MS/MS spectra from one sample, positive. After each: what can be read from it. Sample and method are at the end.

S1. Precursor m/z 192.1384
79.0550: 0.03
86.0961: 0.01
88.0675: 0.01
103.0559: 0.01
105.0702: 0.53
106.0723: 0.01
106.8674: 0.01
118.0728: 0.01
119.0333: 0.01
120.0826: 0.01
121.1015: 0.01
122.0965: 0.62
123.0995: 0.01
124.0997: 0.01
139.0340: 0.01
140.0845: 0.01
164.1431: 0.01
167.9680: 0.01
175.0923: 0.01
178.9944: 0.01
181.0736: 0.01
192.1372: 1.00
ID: Likely formula C12H17NO ([M+H]+, ion C12H18NO+). (p = 0.98). Retention time: 167 s.
Peak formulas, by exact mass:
  m/z 79.0550 C6H7+
  m/z 105.0702 C8H9+ loss of C4H9NO
  m/z 122.0965 C8H12N+ loss of C4H6O
  m/z 192.1372 C12H18NO+ precursor
Possible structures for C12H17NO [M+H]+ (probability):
  N-Phenethylisobutyramide, CC(C)C(=O)NCCc1ccccc1: 0.24
  C4 0 N-Acyl 2-phenylethylamine, CCCC(=O)NCCc1ccccc1: 0.13
  other: 0.63

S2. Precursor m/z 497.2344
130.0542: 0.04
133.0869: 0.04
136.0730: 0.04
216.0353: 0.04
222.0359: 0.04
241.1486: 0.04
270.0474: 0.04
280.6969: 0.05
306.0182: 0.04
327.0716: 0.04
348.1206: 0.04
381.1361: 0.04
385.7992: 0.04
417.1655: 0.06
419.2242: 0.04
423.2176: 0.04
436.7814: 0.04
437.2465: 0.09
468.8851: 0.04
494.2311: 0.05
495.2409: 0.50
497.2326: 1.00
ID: Unassigned. Retention time: 64 s.

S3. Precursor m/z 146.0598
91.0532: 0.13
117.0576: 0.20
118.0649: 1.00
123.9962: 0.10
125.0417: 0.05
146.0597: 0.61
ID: Ion formula C9H8NO+; adduct and structure open. (p = 1.00). Retention time: 153 s.
Peak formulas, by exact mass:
  m/z 117.0576 C8H7N+•
  m/z 118.0649 C8H8N+ loss of CO
  m/z 146.0597 C9H8NO+ precursor

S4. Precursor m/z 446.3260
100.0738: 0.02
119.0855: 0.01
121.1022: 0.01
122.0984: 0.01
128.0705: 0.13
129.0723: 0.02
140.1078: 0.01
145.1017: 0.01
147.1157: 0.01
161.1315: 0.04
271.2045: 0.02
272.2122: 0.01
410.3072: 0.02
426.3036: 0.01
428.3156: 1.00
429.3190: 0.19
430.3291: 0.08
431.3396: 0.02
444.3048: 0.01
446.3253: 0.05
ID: Ion formula C27H44NO4+; adduct and structure open. (p = 1.00). Retention time: 183 s.
Peak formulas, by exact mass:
  m/z 128.0705 C6H10NO2+
  m/z 428.3156 C27H42NO3+ loss of H2O
  m/z 446.3253 C27H44NO4+ precursor

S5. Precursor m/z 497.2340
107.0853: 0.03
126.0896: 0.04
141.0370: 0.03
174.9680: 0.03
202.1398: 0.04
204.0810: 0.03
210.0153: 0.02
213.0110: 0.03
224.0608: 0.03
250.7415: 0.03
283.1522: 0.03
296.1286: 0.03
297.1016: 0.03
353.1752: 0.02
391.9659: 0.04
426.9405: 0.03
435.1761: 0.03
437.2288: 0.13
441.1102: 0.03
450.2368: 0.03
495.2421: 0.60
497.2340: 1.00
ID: Not annotated. Retention time: 63 s.

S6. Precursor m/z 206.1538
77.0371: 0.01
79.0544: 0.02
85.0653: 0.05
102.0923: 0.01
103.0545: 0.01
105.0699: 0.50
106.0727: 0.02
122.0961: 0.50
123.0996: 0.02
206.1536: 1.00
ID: Likely formula C13H19NO ([M+H]+, ion C13H20NO+). Likely class: Fatty Acyls. (p = 1.00). Retention time: 183 s.
Peak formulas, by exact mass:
  m/z 85.0653 C5H9O+
  m/z 105.0699 C8H9+
  m/z 122.0961 C8H12N+ loss of C5H8O
  m/z 206.1536 C13H20NO+ precursor
Possible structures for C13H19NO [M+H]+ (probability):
  N-(2-phenylethyl)pentanamide, CCCCC(=O)NCCc1ccccc1: 0.19
  3-methyl-n-(2-phenylethyl)butanamide, CC(C)CC(=O)NCCc1ccccc1: 0.19
  2-Methylbutyric acid 2-phenylethylamide, CCC(C)C(=O)NCCc1ccccc1: 0.03
  other: 0.59

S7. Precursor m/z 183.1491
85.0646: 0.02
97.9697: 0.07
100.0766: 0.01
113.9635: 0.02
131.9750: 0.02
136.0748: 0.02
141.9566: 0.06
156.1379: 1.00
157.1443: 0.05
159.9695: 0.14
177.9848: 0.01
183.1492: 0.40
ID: Likely formula C10H18N2O ([M+H]+, ion C10H19N2O+). (p = 0.92). Retention time: 85 s.
Peak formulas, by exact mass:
  m/z 156.1379 C9H18NO+ loss of HCN
  m/z 183.1492 C10H19N2O+ precursor

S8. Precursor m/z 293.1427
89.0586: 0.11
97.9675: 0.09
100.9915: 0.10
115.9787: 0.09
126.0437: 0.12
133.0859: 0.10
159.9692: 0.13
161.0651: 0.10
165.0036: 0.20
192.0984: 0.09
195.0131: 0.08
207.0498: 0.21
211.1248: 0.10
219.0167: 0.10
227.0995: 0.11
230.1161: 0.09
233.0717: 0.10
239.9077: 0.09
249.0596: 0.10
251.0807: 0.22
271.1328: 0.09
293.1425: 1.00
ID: No confident match or formula. Retention time: 104 s.

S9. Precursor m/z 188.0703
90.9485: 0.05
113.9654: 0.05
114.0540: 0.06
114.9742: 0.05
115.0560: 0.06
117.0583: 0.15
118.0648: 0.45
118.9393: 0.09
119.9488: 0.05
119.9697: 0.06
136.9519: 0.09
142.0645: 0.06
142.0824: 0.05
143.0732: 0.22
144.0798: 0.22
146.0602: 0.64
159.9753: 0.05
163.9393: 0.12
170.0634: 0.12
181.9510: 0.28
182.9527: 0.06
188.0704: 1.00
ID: Ion formula C11H10NO2+; adduct and structure open. (p = 1.00). Retention time: 39 s.
Peak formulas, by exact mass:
  m/z 117.0583 C8H7N+•
  m/z 118.0648 C8H8N+ loss of C3H2O2
  m/z 142.0645 C10H8N+ loss of CH2O2
  m/z 143.0732 C10H9N+•
  m/z 144.0798 C10H10N+ loss of CO2
  m/z 146.0602 C9H8NO+ loss of C2H2O
  m/z 188.0704 C11H10NO2+ precursor

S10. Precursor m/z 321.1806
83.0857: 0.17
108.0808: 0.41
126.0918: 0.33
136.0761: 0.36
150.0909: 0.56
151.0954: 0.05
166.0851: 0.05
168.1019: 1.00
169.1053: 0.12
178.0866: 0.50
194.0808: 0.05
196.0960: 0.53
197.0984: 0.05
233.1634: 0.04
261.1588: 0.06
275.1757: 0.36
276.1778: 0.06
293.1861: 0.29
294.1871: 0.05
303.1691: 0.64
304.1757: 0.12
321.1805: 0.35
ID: Likely formula C17H24N2O4 ([M+H]+, ion C17H25N2O4+). (p = 0.91). Retention time: 159 s.
Peak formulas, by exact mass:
  m/z 83.0857 C6H11+
  m/z 108.0808 C7H10N+
  m/z 126.0918 C7H12NO+
  m/z 136.0761 C8H10NO+
  m/z 150.0909 C9H12NO+
  m/z 168.1019 C9H14NO2+
  m/z 178.0866 C10H12NO2+
  m/z 194.0808 C10H12NO3+
  m/z 196.0960 C10H14NO3+
  m/z 261.1588 C15H21N2O2+ loss of C2H4O2
  m/z 275.1757 C16H23N2O2+ loss of CH2O2
  m/z 293.1861 C16H25N2O3+ loss of CO
  m/z 303.1691 C17H23N2O3+ loss of H2O
  m/z 321.1805 C17H25N2O4+ precursor

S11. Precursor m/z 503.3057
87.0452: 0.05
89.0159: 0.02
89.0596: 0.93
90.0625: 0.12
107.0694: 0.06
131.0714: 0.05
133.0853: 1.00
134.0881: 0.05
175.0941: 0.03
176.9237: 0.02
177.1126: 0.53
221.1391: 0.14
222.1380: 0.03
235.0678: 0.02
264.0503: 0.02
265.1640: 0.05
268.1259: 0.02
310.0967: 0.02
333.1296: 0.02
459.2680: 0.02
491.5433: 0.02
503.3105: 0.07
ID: undecaethylene glycol, C22H46O12, [M+H]+, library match (level 2). SMILES OCCOCCOCCOCCOCCOCCOCCOCCOCCOCCOCCO. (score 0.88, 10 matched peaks). Retention time: 79 s.
Peak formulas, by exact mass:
  m/z 89.0596 C4H9O2+ (*CCOCCO)
  m/z 107.0694 C4H11O3+ (*OCCOCCO)
  m/z 133.0853 C6H13O3+ (*CCOCCOCCO)
  m/z 177.1126 C8H17O4+ (*CCOCCOCCOCCO)
  m/z 221.1391 C10H21O5+ (*CCOCCOCCOCCOCCO)
  m/z 265.1640 C12H25O6+ (*CCOCCOCCOCCOCCOCCO)
  m/z 503.3105 C22H47O12+ precursor

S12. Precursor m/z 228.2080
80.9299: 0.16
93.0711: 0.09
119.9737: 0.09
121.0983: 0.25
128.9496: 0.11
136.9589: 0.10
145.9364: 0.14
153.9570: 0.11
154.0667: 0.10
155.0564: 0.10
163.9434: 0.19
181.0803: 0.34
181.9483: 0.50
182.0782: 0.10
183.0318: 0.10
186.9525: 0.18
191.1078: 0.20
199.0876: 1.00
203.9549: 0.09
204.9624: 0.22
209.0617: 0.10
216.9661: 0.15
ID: No annotation. Retention time: 91 s.

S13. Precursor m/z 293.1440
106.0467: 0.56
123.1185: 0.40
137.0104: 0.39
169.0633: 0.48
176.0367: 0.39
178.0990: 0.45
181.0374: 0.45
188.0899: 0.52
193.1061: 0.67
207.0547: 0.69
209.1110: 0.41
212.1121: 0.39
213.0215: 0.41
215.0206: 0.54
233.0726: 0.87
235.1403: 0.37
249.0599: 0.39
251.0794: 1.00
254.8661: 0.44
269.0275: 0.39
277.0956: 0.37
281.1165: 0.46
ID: No confident match or formula. Retention time: 102 s.

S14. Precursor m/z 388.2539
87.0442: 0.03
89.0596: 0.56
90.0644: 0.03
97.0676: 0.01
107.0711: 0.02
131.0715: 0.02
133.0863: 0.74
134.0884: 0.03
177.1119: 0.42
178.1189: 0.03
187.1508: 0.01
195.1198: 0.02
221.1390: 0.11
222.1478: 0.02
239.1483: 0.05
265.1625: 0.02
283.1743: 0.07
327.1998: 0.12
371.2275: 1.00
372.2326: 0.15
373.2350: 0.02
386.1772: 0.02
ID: [M+NH4]+ of C16H34O9: Octaethylene glycol, OCCOCCOCCOCCOCCOCCOCCOCCO. (p = 0.90). Retention time: 36 s.
Peak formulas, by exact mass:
  m/z 89.0596 C4H9O2+ (*CCOCCO)
  m/z 133.0863 C6H13O3+ (*CCOCCOCCO)
  m/z 177.1119 C8H17O4+ (*CCOCCOCCOCCO)
  m/z 239.1483 C10H23O6+ (*OCCOCCOCCOCCOCCO)
  m/z 283.1743 C12H27O7+ (*OCCOCCOCCOCCOCCOCCO)
  m/z 371.2275 C16H35O9+ loss of NH3
Possible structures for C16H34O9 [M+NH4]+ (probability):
  Octaethylene glycol, OCCOCCOCCOCCOCCOCCOCCOCCO: 0.90
  other: 0.10

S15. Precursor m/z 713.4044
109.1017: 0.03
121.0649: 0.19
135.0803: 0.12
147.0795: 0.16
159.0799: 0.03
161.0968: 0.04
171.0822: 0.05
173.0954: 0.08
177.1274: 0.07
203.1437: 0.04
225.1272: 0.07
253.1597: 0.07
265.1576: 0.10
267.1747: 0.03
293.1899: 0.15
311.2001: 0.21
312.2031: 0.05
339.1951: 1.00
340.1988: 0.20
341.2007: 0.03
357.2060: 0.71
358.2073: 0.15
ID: Ion formula C44H57O8+; adduct and structure open. (p = 0.94). Retention time: 180 s.
Peak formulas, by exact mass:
  m/z 121.0649 C8H9O+
  m/z 135.0803 C9H11O+
  m/z 147.0795 C10H11O+
  m/z 161.0968 C11H13O+
  m/z 173.0954 C12H13O+
  m/z 177.1274 C12H17O+
  m/z 203.1437 C14H19O+
  m/z 225.1272 C16H17O+
  m/z 253.1597 C18H21O+
  m/z 265.1576 C19H21O+
  m/z 293.1899 C21H25O+
  m/z 311.2001 C21H27O2+
  m/z 339.1951 C22H27O3+
  m/z 357.2060 C22H29O4+

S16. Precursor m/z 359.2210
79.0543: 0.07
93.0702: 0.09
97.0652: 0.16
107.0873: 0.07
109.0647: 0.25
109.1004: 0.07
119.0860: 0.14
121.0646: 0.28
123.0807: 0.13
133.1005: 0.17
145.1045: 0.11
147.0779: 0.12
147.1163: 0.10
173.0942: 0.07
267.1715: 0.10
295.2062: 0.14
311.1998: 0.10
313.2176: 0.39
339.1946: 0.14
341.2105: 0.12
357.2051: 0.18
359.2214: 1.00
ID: Ion formula C22H31O4+; adduct and structure open. (p = 1.00). Retention time: 184 s.
Peak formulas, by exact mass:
  m/z 79.0543 C6H7+
  m/z 93.0702 C7H9+
  m/z 97.0652 C6H9O+
  m/z 109.0647 C7H9O+
  m/z 109.1004 C8H13+
  m/z 119.0860 C9H11+
  m/z 121.0646 C8H9O+
  m/z 123.0807 C8H11O+
  m/z 133.1005 C10H13+
  m/z 147.1163 C11H15+
  m/z 295.2062 C21H27O+ loss of CH2O2 + H2O
  m/z 311.1998 C21H27O2+ loss of CH4O2
  m/z 313.2176 C21H29O2+ loss of CH2O2
  m/z 341.2105 C22H29O3+ loss of H2O
  m/z 359.2214 C22H31O4+ precursor

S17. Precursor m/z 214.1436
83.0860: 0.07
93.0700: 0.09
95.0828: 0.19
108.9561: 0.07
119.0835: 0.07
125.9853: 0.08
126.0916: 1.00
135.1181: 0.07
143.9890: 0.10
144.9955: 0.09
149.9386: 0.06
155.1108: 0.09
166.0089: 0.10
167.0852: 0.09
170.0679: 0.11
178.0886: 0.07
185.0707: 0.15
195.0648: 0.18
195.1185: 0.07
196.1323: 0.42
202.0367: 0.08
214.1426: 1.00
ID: Ion formula C11H20NO3+; adduct and structure open. (p = 0.98). Retention time: 55 s.
Peak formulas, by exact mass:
  m/z 83.0860 C6H11+
  m/z 93.0700 C7H9+
  m/z 126.0916 C7H12NO+ loss of C4H8O2
  m/z 196.1323 C11H18NO2+ loss of H2O
  m/z 214.1426 C11H20NO3+ precursor

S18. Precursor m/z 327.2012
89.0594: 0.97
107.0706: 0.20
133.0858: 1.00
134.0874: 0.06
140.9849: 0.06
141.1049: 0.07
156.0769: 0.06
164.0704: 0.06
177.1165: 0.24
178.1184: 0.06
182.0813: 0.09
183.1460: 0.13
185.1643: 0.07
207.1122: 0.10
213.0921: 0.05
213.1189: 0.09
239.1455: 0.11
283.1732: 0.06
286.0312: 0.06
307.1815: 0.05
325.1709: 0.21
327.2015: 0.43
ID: [M+H]+ of C14H30O8: heptaethylene glycol, OCCOCCOCCOCCOCCOCCOCCO. (p = 1.00). Retention time: 32 s.
Peak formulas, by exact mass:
  m/z 89.0594 C4H9O2+ (*CCOCCO)
  m/z 107.0706 C4H11O3+ (*OCCOCCO)
  m/z 133.0858 C6H13O3+ (*CCOCCOCCO)
  m/z 327.2015 C14H31O8+ precursor
Possible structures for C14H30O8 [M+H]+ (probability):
  heptaethylene glycol, OCCOCCOCCOCCOCCOCCOCCO: 1.00
  other: 0.00

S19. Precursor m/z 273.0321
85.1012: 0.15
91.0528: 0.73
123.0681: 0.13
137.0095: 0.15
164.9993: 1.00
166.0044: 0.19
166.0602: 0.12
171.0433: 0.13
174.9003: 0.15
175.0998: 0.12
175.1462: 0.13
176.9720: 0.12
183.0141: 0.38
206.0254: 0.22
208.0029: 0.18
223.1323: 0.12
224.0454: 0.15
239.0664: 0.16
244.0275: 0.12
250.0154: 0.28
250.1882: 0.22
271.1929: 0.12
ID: No annotation. Retention time: 108 s.

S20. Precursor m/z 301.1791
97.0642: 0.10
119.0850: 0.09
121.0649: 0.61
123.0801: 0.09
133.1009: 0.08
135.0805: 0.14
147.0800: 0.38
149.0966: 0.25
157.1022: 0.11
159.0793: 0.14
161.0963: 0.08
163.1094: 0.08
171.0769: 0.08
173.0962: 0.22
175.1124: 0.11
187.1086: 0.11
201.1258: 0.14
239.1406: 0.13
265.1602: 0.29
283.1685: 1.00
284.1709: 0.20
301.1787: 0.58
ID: Likely formula C19H24O3 ([M+H]+, ion C19H25O3+). Likely class: Steroids and steroid derivatives. (p = 0.99). Retention time: 162 s.
Peak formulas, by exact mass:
  m/z 97.0642 C6H9O+
  m/z 119.0850 C9H11+
  m/z 121.0649 C8H9O+
  m/z 123.0801 C8H11O+
  m/z 133.1009 C10H13+
  m/z 135.0805 C9H11O+
  m/z 147.0800 C10H11O+
  m/z 149.0966 C10H13O+
  m/z 161.0963 C11H13O+
  m/z 173.0962 C12H13O+
  m/z 175.1124 C12H15O+
  m/z 283.1685 C19H23O2+ loss of H2O
  m/z 301.1787 C19H25O3+ precursor
Possible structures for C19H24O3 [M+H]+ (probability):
  CC12C=CC(=O)C=C1CCC1C2C(O)CC2(C)C(=O)CCC12: 0.15
  CC12C=CC(=O)CC1=CC(O)C1C2CCC2(C)C(=O)CCC12: 0.04
  CC12C=CC(=O)C=C1CCC1C2CC(O)C2(C)C(=O)CCC12: 0.03
  14-Hydroxyandrosta-1,4-diene-3,17-dione, CC12C=CC(=O)C=C1CCC1C2CCC2(C)C(=O)CCC12O: 0.03
  other: 0.75

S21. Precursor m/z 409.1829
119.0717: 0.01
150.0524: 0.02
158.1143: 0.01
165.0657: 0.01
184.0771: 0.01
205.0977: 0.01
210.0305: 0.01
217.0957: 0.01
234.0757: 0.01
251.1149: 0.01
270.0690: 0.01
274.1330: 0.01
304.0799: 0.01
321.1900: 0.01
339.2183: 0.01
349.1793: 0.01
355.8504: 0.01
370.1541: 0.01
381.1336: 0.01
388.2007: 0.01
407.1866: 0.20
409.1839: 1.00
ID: Unassigned. Retention time: 36 s.

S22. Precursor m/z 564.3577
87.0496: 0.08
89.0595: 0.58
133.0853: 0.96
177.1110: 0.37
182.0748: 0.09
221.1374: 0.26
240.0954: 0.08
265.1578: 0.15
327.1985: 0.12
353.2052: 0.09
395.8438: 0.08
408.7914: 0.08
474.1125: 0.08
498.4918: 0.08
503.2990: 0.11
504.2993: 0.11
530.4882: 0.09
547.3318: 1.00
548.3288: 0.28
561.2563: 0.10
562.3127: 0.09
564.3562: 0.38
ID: Ion formula C24H54NO13+; adduct and structure open. Likely class: Organooxygen compounds. (p = 0.96). Retention time: 93 s.
Peak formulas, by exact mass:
  m/z 89.0595 C4H9O2+
  m/z 133.0853 C6H13O3+
  m/z 221.1374 C10H21O5+
  m/z 265.1578 C19H21O+
  m/z 504.2993 C21H46NO12+ loss of C3H8O
  m/z 547.3318 C24H51O13+ loss of NH3
  m/z 548.3288 C23H50NO13+ loss of CH4
  m/z 564.3562 C24H54NO13+ precursor

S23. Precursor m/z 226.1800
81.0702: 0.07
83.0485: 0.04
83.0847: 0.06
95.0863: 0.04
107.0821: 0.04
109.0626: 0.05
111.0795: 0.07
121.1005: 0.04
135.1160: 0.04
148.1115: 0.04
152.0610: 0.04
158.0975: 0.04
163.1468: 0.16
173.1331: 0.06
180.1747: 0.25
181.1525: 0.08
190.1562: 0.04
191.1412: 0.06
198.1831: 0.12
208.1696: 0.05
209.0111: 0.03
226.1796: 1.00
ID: Ion formula C13H24NO2+; adduct and structure open. (p = 0.99). Retention time: 179 s.
Peak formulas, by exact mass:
  m/z 81.0702 C6H9+
  m/z 83.0485 C5H7O+
  m/z 83.0847 C6H11+
  m/z 95.0863 C7H11+
  m/z 111.0795 C7H11O+
  m/z 121.1005 C9H13+
  m/z 135.1160 C10H15+ loss of C3H9NO2
  m/z 148.1115 C10H14N+ loss of C3H10O2
  m/z 173.1331 C13H17+ loss of 2 H2O + NH3
  m/z 180.1747 C12H22N+ loss of CH2O2
  m/z 208.1696 C13H22NO+ loss of H2O
  m/z 226.1796 C13H24NO2+ precursor

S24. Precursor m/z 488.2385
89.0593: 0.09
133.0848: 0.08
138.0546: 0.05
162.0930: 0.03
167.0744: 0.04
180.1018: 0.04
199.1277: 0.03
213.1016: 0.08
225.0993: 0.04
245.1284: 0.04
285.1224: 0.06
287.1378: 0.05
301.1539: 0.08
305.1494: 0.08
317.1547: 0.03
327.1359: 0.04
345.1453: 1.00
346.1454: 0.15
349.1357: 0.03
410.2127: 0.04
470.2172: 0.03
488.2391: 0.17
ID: Ion formula C25H34N3O7+; adduct and structure open. (p = 0.96). Retention time: 161 s.
Peak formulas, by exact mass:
  m/z 138.0546 C7H8NO2+
  m/z 213.1016 C13H13N2O+
  m/z 245.1284 C14H17N2O2+
  m/z 285.1224 C16H17N2O3+
  m/z 287.1378 C16H19N2O3+
  m/z 301.1539 C17H21N2O3+
  m/z 305.1494 C16H21N2O4+
  m/z 345.1453 C18H21N2O5+
  m/z 488.2391 C25H34N3O7+ precursor

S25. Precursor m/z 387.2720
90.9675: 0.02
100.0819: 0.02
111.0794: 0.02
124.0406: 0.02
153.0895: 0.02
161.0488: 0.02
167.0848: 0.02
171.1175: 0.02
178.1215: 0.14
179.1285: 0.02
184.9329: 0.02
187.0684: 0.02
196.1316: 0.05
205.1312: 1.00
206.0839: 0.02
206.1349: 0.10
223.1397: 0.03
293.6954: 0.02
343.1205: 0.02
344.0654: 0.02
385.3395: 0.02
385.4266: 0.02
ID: Ion formula C20H36N4NaO2+; adduct and structure open. (p = 0.98). Retention time: 84 s.
Peak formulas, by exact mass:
  m/z 178.1215 C9H14N4+•
  m/z 205.1312 C10H18N2NaO+

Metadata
Organism: Homo sapiens
Instrument: maXis
Extract: 90% ethanol
Material: feces (swab extract)
Title: AMG 500 09202016
